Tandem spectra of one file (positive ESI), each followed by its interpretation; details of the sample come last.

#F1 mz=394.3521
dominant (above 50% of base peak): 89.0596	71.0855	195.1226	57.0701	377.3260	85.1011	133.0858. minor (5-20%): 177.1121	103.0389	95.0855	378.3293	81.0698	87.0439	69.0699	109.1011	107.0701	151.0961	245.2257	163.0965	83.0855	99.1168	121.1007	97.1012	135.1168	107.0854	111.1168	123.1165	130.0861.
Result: Peaks explained: 377.3260 C21H45O5+, 195.1226 C8H19O5+, 103.0389 C4H7O3+, 85.1011 C6H13+, 71.0855 C5H11+, 57.0701 C4H9+. C21H48NO5+; most likely C21H44O5 as [M+NH4]+. No structure assigned. Likely class: Organooxygen compounds. Estimated probability 0.97. Observed at 7.3 min.
Structure candidates for C21H44O5 [M+NH4]+, most likely first: 2-[2-[2-(2-tridecoxyethoxy)ethoxy]ethoxy]ethanol, CCCCCCCCCCCCCOCCOCCOCCOCCO 0.30; 2-[2-[2-[2-(11-methyldodecoxy)ethoxy]ethoxy]ethoxy]ethanol, CC(C)CCCCCCCCCCOCCOCCOCCOCCO 0.05; other 0.65

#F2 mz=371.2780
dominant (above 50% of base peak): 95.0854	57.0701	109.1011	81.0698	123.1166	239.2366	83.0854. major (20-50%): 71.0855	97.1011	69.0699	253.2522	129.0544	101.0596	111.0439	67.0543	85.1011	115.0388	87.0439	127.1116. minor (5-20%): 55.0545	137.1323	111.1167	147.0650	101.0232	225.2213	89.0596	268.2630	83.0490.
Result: Main product ions: 109.1011 C8H13+, 95.0854 C7H11+, 57.0701 C4H9+. Precursor ion composition C21H39O5+; no structure assigned. Observed at 7.3 min.

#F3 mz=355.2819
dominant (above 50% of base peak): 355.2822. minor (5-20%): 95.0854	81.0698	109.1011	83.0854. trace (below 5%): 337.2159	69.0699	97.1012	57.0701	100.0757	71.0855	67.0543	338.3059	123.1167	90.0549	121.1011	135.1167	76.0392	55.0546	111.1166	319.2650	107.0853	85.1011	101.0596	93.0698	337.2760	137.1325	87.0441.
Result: Assigned ions: 109.1011 C8H13+, 95.0854 C7H11+, 83.0854 C6H11+, 81.0698 C6H9+. Composition C21H39O4+; not identified further. Estimated probability 1.00. Observed at 7.3 min.

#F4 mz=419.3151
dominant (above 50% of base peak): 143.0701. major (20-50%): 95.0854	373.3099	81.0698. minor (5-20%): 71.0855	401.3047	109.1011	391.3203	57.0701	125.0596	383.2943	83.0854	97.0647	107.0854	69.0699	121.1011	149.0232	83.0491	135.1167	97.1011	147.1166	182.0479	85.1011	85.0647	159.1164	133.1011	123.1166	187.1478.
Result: Assigned ions: 373.3099 C25H41O2+, 143.0701 C7H11O3+, 95.0854 C7H11+, 81.0698 C6H9+. Composition C26H43O4+; not identified further. Estimated probability 0.93. Observed at 7.3 min.

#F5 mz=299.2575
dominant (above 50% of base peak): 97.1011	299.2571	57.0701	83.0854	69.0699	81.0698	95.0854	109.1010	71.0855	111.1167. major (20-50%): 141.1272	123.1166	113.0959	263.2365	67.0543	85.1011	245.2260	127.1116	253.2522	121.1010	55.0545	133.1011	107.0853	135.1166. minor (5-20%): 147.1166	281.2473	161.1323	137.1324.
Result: Main product ions: 97.1011 C7H13+, 57.0701 C4H9+. Composition C18H35O3+; not identified further. Estimated probability 1.00. Observed at 7.3 min.

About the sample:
Source given for the study: built environment
Instrument: Q Exactive
Study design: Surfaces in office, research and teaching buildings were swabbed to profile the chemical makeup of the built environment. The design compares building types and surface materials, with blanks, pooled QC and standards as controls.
This injection: surface location: stair_handrail; material: metal surface swab; extract: 50% ethanol; method: C18 positive ESI Q Exactive Plus; setting: research building
Dataset: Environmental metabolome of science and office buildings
